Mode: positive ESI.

{"title": "S1", "charge": "1+", "precursorMz": 321.2060, "peaks": [[321.206, 0.27, "C19H29O4+ (precursor)"], [243.139, 0.13, "C16H19O2+ loss of C3H10O2"], [229.159, 0.48, "C16H21O+ loss of C3H8O3"], [217.948, 0.27], [211.148, 0.40, "C16H19+"], [201.164, 0.36, "C15H21+"], [201.127, 0.13, "C14H17O+"], [201.090, 0.11], [187.148, 0.38, "C14H19+"], [187.111, 0.14], [185.132, 0.16, "C14H17+"], [183.117, 0.20], [173.133, 0.14, "C13H17+"], [173.096, 0.15, "C12H13O+"], [169.101, 0.20, "C13H13+"], [159.117, 0.18, "C12H15+"], [157.101, 0.17, "C12H13+"], [155.085, 0.12, "C12H11+"], [147.117, 0.19, "C11H15+"], [145.101, 1.00, "C11H13+"], [143.085, 0.22, "C11H11+"], [133.101, 0.35, "C10H13+"], [131.086, 0.72, "C10H11+"], [129.070, 0.16, "C10H9+"], [121.101, 0.15, "C9H13+"], [119.086, 0.36, "C9H11+"], [117.070, 0.22, "C9H9+"], [107.086, 0.13, "C8H11+"], [105.070, 0.30, "C8H9+"], [95.086, 0.14, "C7H11+"], [93.070, 0.18, "C7H9+"], [91.055, 0.23, "C7H7+"], [81.070, 0.20, "C6H9+"], [79.055, 0.14, "C6H7+"], [69.071, 0.14, "C5H9+"], [67.055, 0.15, "C5H7+"]]}
Interpretation: Likely formula C19H28O4 ([M+H]+, ion C19H29O4+). Confidence 0.78. Eluted at 461 s.

{"title": "S2", "charge": "1+", "precursorMz": 328.2482, "peaks": [[303.340, 0.11], [110.066, 0.07], [84.067, 0.07], [74.097, 1.00, "C4H12N+"], [57.071, 0.08, "C4H9+"]]}
Interpretation: Ion formula C18H34NO4+; adduct and structure open. Confidence 0.94. Eluted at 465 s.

{"title": "S3", "charge": "1+", "precursorMz": 428.2643, "peaks": [[399.920, 0.04], [315.158, 0.04], [285.186, 0.05, "C19H25O2+"], [245.112, 0.04], [229.158, 0.06, "C16H21O+"], [221.116, 0.04], [203.107, 0.07, "C13H15O2+"], [197.117, 0.37, "C11H17O3+"], [189.091, 0.07, "C12H13O2+"], [179.107, 0.06, "C11H15O2+"], [175.111, 0.05], [172.938, 0.04], [165.091, 0.70, "C10H13O2+"], [163.112, 0.05, "C11H15O+"], [161.096, 0.10, "C11H13O+"], [157.086, 0.10, "C8H13O3+"], [140.107, 0.11, "C8H14NO+"], [139.112, 0.10, "C9H15O+"], [137.096, 0.10, "C9H13O+"], [133.101, 0.13, "C10H13+"], [125.060, 0.10, "C7H9O2+"], [123.081, 0.15, "C8H11O+"], [121.101, 0.04], [119.086, 0.04, "C9H11+"], [114.091, 0.04, "C6H12NO+"], [109.065, 0.25, "C7H9O+"], [107.086, 0.11, "C8H11+"], [102.055, 0.07, "C4H8NO2+"], [97.065, 0.05, "C6H9O+"], [95.086, 0.17, "C7H11+"], [95.050, 0.27, "C6H7O+"], [93.070, 0.10, "C7H9+"], [83.050, 0.32, "C5H7O+"], [76.040, 0.05, "C2H6NO2+"], [74.097, 1.00, "C4H12N+"], [57.071, 0.13, "C4H9+"]]}
Interpretation: Ion formula C22H38NO7+; adduct and structure open. Confidence 0.97. Eluted at 466 s.

{"title": "S4", "charge": "1+", "precursorMz": 219.1022, "peaks": [[219.101, 0.56, "C13H15O3+ (precursor)"], [203.143, 0.41], [201.126, 0.17], [201.092, 0.21, "C13H13O2+ loss of H2O"], [198.978, 0.13], [191.106, 0.24, "C12H15O2+ loss of CO"], [177.128, 0.26], [177.092, 0.22, "C11H13O2+ loss of C2H2O"], [173.132, 0.43], [173.096, 0.40, "C12H13O+ loss of CH2O2"], [163.075, 0.22, "C10H11O2+ loss of C3H4O"], [161.096, 0.27, "C11H13O+ loss of C2H2O2"], [159.117, 1.00], [159.080, 0.53, "C11H11O+ loss of C2H4O2"], [145.101, 0.43, "C11H13+ loss of C2H2O3"], [145.065, 0.19, "C10H9O+ loss of C3H6O2"], [135.117, 0.16, "C10H15+ loss of C3O3"], [133.101, 0.18, "C10H13+ loss of C3H2O3"], [131.085, 0.57, "C10H11+ loss of C3H4O3"], [121.102, 0.22, "C9H13+ loss of C4H2O3"], [119.086, 0.38, "C9H11+"], [107.086, 0.19, "C8H11+"], [105.070, 0.25, "C8H9+"], [95.086, 0.17, "C7H11+"], [93.070, 0.27, "C7H9+"], [86.090, 0.14], [81.070, 0.17, "C6H9+"]]}
Interpretation: Ion formula C13H15O3+; adduct and structure open. Confidence 1.00. Eluted at 479 s.

{"title": "S5", "charge": "1+", "precursorMz": 323.2216, "peaks": [[323.221, 0.17, "C19H31O4+ (precursor)"], [231.174, 0.73, "C16H23O+ loss of C3H8O3"], [213.163, 0.65, "C16H21+"], [203.180, 0.23, "C15H23+"], [203.142, 0.09], [189.164, 0.11, "C14H21+"], [187.148, 0.11, "C14H19+"], [185.133, 0.09], [175.111, 0.09], [171.117, 0.23, "C13H15+"], [159.117, 0.12, "C12H15+"], [157.101, 0.18, "C12H13+"], [149.096, 0.13, "C10H13O+"], [149.023, 0.09, "C8H5O3+"], [147.117, 0.58, "C11H15+"], [145.101, 0.23, "C11H13+"], [135.117, 0.40, "C10H15+"], [133.101, 1.00, "C10H13+"], [131.086, 0.24, "C10H11+"], [129.070, 0.09, "C10H9+"], [121.101, 0.58, "C9H13+"], [119.086, 0.45, "C9H11+"], [109.102, 0.09, "C8H13+"], [107.086, 0.31, "C8H11+"], [105.070, 0.32, "C8H9+"], [99.081, 0.16, "C6H11O+"], [95.086, 0.23, "C7H11+"], [93.070, 0.33, "C7H9+"], [91.055, 0.36, "C7H7+"], [85.065, 0.11, "C5H9O+"], [83.086, 0.15, "C6H11+"], [81.070, 0.31, "C6H9+"], [79.055, 0.22, "C6H7+"], [67.055, 0.27, "C5H7+"], [57.034, 0.08, "C3H5O+"], [55.055, 0.14, "C4H7+"]]}
Interpretation: Ion formula C19H31O4+; adduct and structure open. Confidence 1.00. Eluted at 519 s.

{"title": "S6", "charge": "1+", "precursorMz": 221.1536, "peaks": [[221.154, 1.00, "C14H21O2+ (precursor)"], [203.144, 0.04, "C14H19O+ loss of H2O"], [193.158, 0.04, "C13H21O+ loss of CO"], [185.131, 0.05], [179.143, 0.06, "C12H19O+ loss of C2H2O"], [175.148, 0.09, "C13H19+ loss of CH2O2"], [175.112, 0.04, "C12H15O+ loss of C2H6O"], [175.076, 0.04], [165.091, 0.10, "C10H13O2+ loss of C4H8"], [161.132, 0.47, "C12H17+ loss of C2H4O2"], [161.096, 0.12, "C11H13O+ loss of C3H8O"], [151.075, 0.11, "C9H11O2+ loss of C5H10"], [147.117, 0.10, "C11H15+ loss of C3H6O2"], [147.080, 0.07, "C10H11O+ loss of C4H10O"], [145.101, 0.06, "C11H13+ loss of C3H8O2"], [137.096, 0.04, "C9H13O+ loss of C5H8O"], [135.117, 0.08, "C10H15+ loss of C4H6O2"], [133.102, 0.26, "C10H13+ loss of C4H8O2"], [133.064, 0.04, "C9H9O+ loss of C5H12O"], [123.081, 0.08, "C8H11O+ loss of C6H10O"], [121.101, 0.06, "C9H13+"], [119.086, 0.17, "C9H11+"], [109.102, 0.05, "C8H13+"], [109.065, 0.05, "C7H9O+"], [107.086, 0.07, "C8H11+"], [105.070, 0.09, "C8H9+"], [95.086, 0.06, "C7H11+"], [93.070, 0.04, "C7H9+"], [85.029, 0.04, "C4H5O2+"], [83.086, 0.06, "C6H11+"], [81.070, 0.06, "C6H9+"], [73.048, 0.05], [69.071, 0.09, "C5H9+"]]}
Interpretation: Ion formula C14H21O2+; adduct and structure open. Confidence 1.00. Eluted at 545 s.

{"title": "S7", "charge": "1+", "precursorMz": 287.0913, "peaks": [[287.092, 0.43, "C16H15O5+ (precursor)"], [269.155, 0.06], [257.189, 0.09], [255.174, 0.20], [241.159, 0.06], [237.162, 0.04], [227.180, 0.07], [227.143, 0.07], [227.106, 0.06], [227.071, 0.08, "C14H11O3+ loss of C2H4O2"], [213.164, 0.08], [213.127, 0.06], [211.149, 0.04], [209.132, 0.04], [209.044, 1.00, "C10H9O5+ loss of C6H6"], [209.022, 0.06], [199.111, 0.04, "C14H15O+ loss of C2O4"], [197.133, 0.06], [195.116, 0.06], [185.133, 0.07], [185.096, 0.05, "C13H13O+"], [171.116, 0.08, "C13H15+"], [165.128, 0.09], [159.117, 0.05], [157.101, 0.08, "C12H13+"], [149.023, 0.04, "C8H5O3+"], [147.117, 0.04], [145.102, 0.04], [143.086, 0.07, "C11H11+"], [133.101, 0.08], [121.101, 0.08], [119.086, 0.06, "C9H11+"], [107.086, 0.06, "C8H11+"], [105.034, 0.53, "C7H5O+"], [95.086, 0.05], [85.065, 0.04]]}
Interpretation: Likely formula C16H14O5 ([M+H]+, ion C16H15O5+). Likely class: Benzene and substituted derivatives. Confidence 0.94. Eluted at 558 s.
Candidates for C16H14O5 [M+H]+, with the chance of each: methyl 2-(4-benzoyl-3-hydroxyphenoxy)acetate, COC(=O)COc1ccc(C(=O)c2ccccc2)c(O)c1, p=0.35; none of these, p=0.65

{"title": "S8", "charge": "1+", "precursorMz": 219.1955, "peaks": [[203.144, 0.16], [201.127, 0.17], [191.107, 0.10], [177.128, 0.08], [177.091, 0.16], [173.132, 0.43], [173.097, 0.09], [163.075, 0.15], [159.117, 0.34], [159.081, 0.15], [149.059, 0.15], [145.101, 0.28], [145.065, 0.16], [137.060, 0.08], [135.080, 0.09], [133.101, 0.23], [131.085, 0.27], [121.101, 0.11, "C9H13+ loss of C3H14O3"], [119.086, 0.24], [117.070, 0.11], [109.102, 0.11, "C8H13+"], [107.086, 0.12, "C8H11+"], [107.071, 0.11, "C4H11O3+"], [105.070, 0.21], [101.096, 0.30, "C6H13O+"], [95.086, 0.28, "C7H11+"], [93.070, 0.15, "C7H9+"], [91.055, 0.14], [89.060, 0.97], [83.086, 0.22, "C6H11+"], [81.070, 0.15, "C6H9+"], [79.055, 0.09, "C6H7+"], [69.070, 0.08, "C5H9+"], [67.055, 0.14, "C5H7+"], [57.071, 1.00, "C4H9+"], [55.055, 0.43, "C4H7+"]]}
Interpretation: Ion formula C12H27O3+; adduct and structure open. Confidence 0.93. Eluted at 565 s.
Candidates for C12H26O3 [M+H]+, with the chance of each: 1-[2-(2-butoxyethoxy)ethoxy]butane, CCCCOCCOCCOCCCC, p=0.12; none of these, p=0.88

{"title": "S9", "charge": "1+", "precursorMz": 265.1434, "peaks": [[237.127, 0.05], [218.004, 0.22], [217.978, 0.08], [205.122, 0.04, "C13H17O2+ loss of C2H4O2"], [149.023, 1.00, "C8H5O3+"], [147.081, 0.05, "C10H11O+"], [135.118, 0.08, "C10H15+"], [121.102, 0.08, "C9H13+"], [121.065, 0.07, "C8H9O+"], [112.945, 0.04], [109.102, 0.12, "C8H13+"], [97.065, 0.05, "C6H9O+"], [96.077, 0.04], [95.086, 0.10, "C7H11+"], [93.071, 0.04], [81.071, 0.08, "C6H9+"], [69.071, 0.04, "C5H9+"], [57.071, 0.33, "C4H9+"]]}
Interpretation: Likely formula C15H20O4 ([M+H]+, ion C15H21O4+). Likely class: Benzene and substituted derivatives. Confidence 0.95. Eluted at 571 s.

{"title": "S10", "charge": "1+", "precursorMz": 476.3006, "peaks": [[374.233, 0.04, "C22H32NO4+"], [74.097, 1.00, "C4H12N+"], [57.071, 0.13, "C4H9+"], [52.069, 0.04]]}
Interpretation: Ion formula C27H42NO6+; adduct and structure open. Confidence 0.95. Eluted at 581 s.
Candidates for C27H38O6 [M+NH4]+, with the chance of each: prednisolone tebutate, CC(C)(C)CC(=O)OCC(=O)C1(O)CCC2C3CCC4=CC(=O)C=CC4(C)C3C(O)CC21C, p=0.11; none of these, p=0.89

{"title": "S11", "charge": "1+", "precursorMz": 396.3319, "peaks": [[303.320, 0.04], [239.149, 0.08, "C10H23O6+"], [222.221, 0.11], [177.112, 0.07, "C8H17O4+"], [133.086, 0.32, "C6H13O3+"], [89.060, 1.00, "C4H9O2+"], [85.102, 0.26, "C6H13+"], [83.086, 0.06, "C6H11+"], [74.097, 0.36], [73.065, 0.05, "C4H9O+"], [71.086, 0.28, "C5H11+"], [61.888, 0.03], [57.071, 0.31, "C4H9+"]]}
Interpretation: Ion formula C20H46NO6+; adduct and structure open. Likely class: Organooxygen compounds. Confidence 0.99. Eluted at 595 s.

{"title": "S12", "charge": "1+", "precursorMz": 488.3583, "peaks": [[434.851, 0.05], [359.206, 0.18], [277.216, 0.16], [239.080, 0.05], [233.190, 0.21, "C16H25O+"], [209.117, 0.07], [207.806, 0.05], [177.112, 0.10], [165.091, 0.24, "C10H13O2+"], [147.081, 0.10, "C10H11O+"], [133.086, 0.36], [121.837, 0.05], [121.065, 0.43, "C8H9O+"], [89.060, 0.77], [74.097, 1.00], [57.071, 0.63, "C4H9+"]]}
Interpretation: Ion formula C26H50NO7+; adduct and structure open. Likely class: Benzene and substituted derivatives. Confidence 1.00. Eluted at 602 s.

{"title": "S13", "charge": "1+", "precursorMz": 421.2324, "peaks": [[421.232, 1.00, "C18H39NaO7P+ (precursor)"], [321.143, 0.54], [303.317, 0.06], [221.055, 0.26, "C6H15NaO5P+"], [203.044, 0.09, "C6H13NaO4P+"], [146.982, 0.56, "C2H5NaO4P+"], [95.086, 0.05, "C7H11+"], [74.097, 0.13], [57.071, 0.06, "C4H9+"]]}
Interpretation: Likely formula C18H39O7P ([M+Na]+, ion C18H39NaO7P+). Likely class: Organic phosphoric acids and derivatives. Confidence 0.99. Eluted at 604 s.
Candidates for C18H39O7P [M+Na]+, with the chance of each: Tri(butoxyethyl)phosphate, CCCCOCCOP(=O)(OCCOCCCC)OCCOCCCC, p=0.17; none of these, p=0.83

{"title": "S14", "charge": "1+", "precursorMz": 229.1588, "peaks": [[229.159, 1.00, "C16H21O+ (precursor)"], [218.076, 0.05], [218.050, 0.15], [211.148, 0.34, "C16H19+ loss of H2O"], [201.163, 0.03], [201.127, 0.04, "C14H17O+ loss of C2H4"], [187.148, 0.07, "C14H19+ loss of C2H2O"], [187.111, 0.07, "C13H15O+ loss of C3H6"], [185.133, 0.30, "C14H17+ loss of C2H4O"], [183.118, 0.07, "C14H15+ loss of C2H6O"], [173.133, 0.03, "C13H17+ loss of C3H4O"], [173.096, 0.06, "C12H13O+ loss of C4H8"], [169.101, 0.25, "C13H13+ loss of C3H8O"], [159.116, 0.09, "C12H15+ loss of C4H6O"], [159.080, 0.07], [155.086, 0.12, "C12H11+ loss of C4H10O"], [145.101, 0.56, "C11H13+ loss of C5H8O"], [145.066, 0.04, "C10H9O+ loss of C6H12"], [143.086, 0.28, "C11H11+ loss of C5H10O"], [141.070, 0.07, "C11H9+ loss of C5H12O"], [135.081, 0.03, "C9H11O+ loss of C7H10"], [133.101, 0.04, "C10H13+ loss of C6H8O"], [131.086, 0.25, "C10H11+ loss of C6H10O"], [129.070, 0.20, "C10H9+"], [119.086, 0.05, "C9H11+"], [117.071, 0.22, "C9H9+"], [105.070, 0.05, "C8H9+"], [97.065, 0.03, "C6H9O+"], [95.086, 0.06, "C7H11+"], [91.054, 0.04, "C7H7+"], [81.070, 0.10, "C6H9+"], [69.070, 0.06, "C5H9+"], [67.055, 0.05, "C5H7+"], [60.997, 0.03], [52.985, 0.03]]}
Interpretation: Ion formula C16H21O+; adduct and structure open. Confidence 1.00. Eluted at 611 s.

{"title": "S15", "charge": "1+", "precursorMz": 546.4001, "peaks": [[523.205, 0.05], [516.535, 0.04], [291.232, 0.13, "C19H31O2+"], [247.206, 0.09, "C17H27O+"], [234.900, 0.04], [209.117, 0.04, "C12H17O3+"], [193.018, 0.05], [165.091, 0.08, "C10H13O2+"], [133.087, 0.21], [121.065, 0.20, "C8H9O+"], [89.060, 0.59], [87.044, 0.06, "C4H7O2+"], [85.102, 0.15, "C6H13+"], [80.948, 0.07], [74.097, 1.00], [71.086, 0.26, "C5H11+"], [57.071, 0.24, "C4H9+"]]}
Interpretation: Ion formula C29H56NO8+; adduct and structure open. Likely class: Phenol ethers. Confidence 1.00. Eluted at 619 s.

{"title": "S16", "charge": "1+", "precursorMz": 424.3268, "peaks": [[303.339, 0.03], [239.149, 0.22, "C10H23O6+"], [195.123, 0.04], [177.112, 0.08, "C8H17O4+"], [151.097, 0.04, "C6H15O4+"], [133.086, 0.54, "C6H13O3+"], [117.055, 0.14, "C5H9O3+"], [107.071, 0.03], [89.060, 1.00, "C4H9O2+"], [85.102, 0.03], [74.097, 0.09], [71.086, 0.04], [59.050, 0.03], [57.071, 0.05, "C4H9+"]]}
Interpretation: Likely formula C21H42O7 ([M+NH4]+, ion C21H46NO7+). Likely class: Carboxylic acids and derivatives. Confidence 0.96. Eluted at 624 s.
Candidates for C21H42O7 [M+NH4]+, with the chance of each: CCCCCCCCCCCOCCOCCOCCOCCOCC(=O)O, p=0.30; CCCCCCCCCCCOC(=O)COCCOCCOCCOCCO (in silico), p=0.05; none of these, p=0.65

{"title": "S17", "charge": "1+", "precursorMz": 336.2743, "peaks": [[303.334, 0.04], [217.787, 0.09], [217.761, 0.04], [179.092, 0.10, "C7H15O5+"], [147.065, 0.03], [119.070, 0.10, "C5H11O3+"], [117.055, 1.00, "C5H9O3+"], [107.071, 0.03], [103.075, 0.05, "C5H11O2+"], [103.039, 0.02], [89.060, 0.10], [87.045, 0.08, "C4H7O2+"], [85.102, 0.09, "C6H13+"], [80.948, 0.02], [71.086, 0.13, "C5H11+"], [69.070, 0.02], [59.050, 0.25, "C3H7O+"], [57.071, 0.13, "C4H9+"]]}
Interpretation: Likely formula C17H34O5 ([M+NH4]+, ion C17H38NO5+). Confidence 0.93. Eluted at 629 s.
Candidates for C17H34O5 [M+NH4]+, with the chance of each: methyl 2-[2-(2-decoxyethoxy)ethoxy]acetate, CCCCCCCCCCOCCOCCOCC(=O)OC, p=0.22; none of these, p=0.78

{"title": "S18", "charge": "1+", "precursorMz": 275.2216, "peaks": [[257.191, 0.07], [232.144, 0.14], [218.896, 0.27], [218.869, 0.11], [152.043, 0.06], [135.065, 0.18, "C5H11O4+"], [117.055, 1.00, "C5H9O3+"], [107.086, 0.13, "C8H11+"], [103.039, 0.62, "C4H7O3+"], [95.086, 0.07, "C7H11+"], [85.101, 0.17, "C6H13+"], [83.086, 0.07, "C6H11+"], [80.948, 0.06], [75.044, 0.19, "C3H7O2+"], [71.086, 0.20, "C5H11+"], [59.050, 0.43, "C3H7O+"], [57.071, 0.30, "C4H9+"]]}
Interpretation: Likely formula C15H30O4 ([M+H]+, ion C15H31O4+). Confidence 0.91. Eluted at 631 s.

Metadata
Source given for the study: environmental samples
Acquired on: Q Exactive
This injection: method: LC-MS/MS positive mode, Q Exactive
Dataset: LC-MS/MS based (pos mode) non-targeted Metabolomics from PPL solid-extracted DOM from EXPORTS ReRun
Tags: dom, EXPORTS, Marine Metabolomics
Accession: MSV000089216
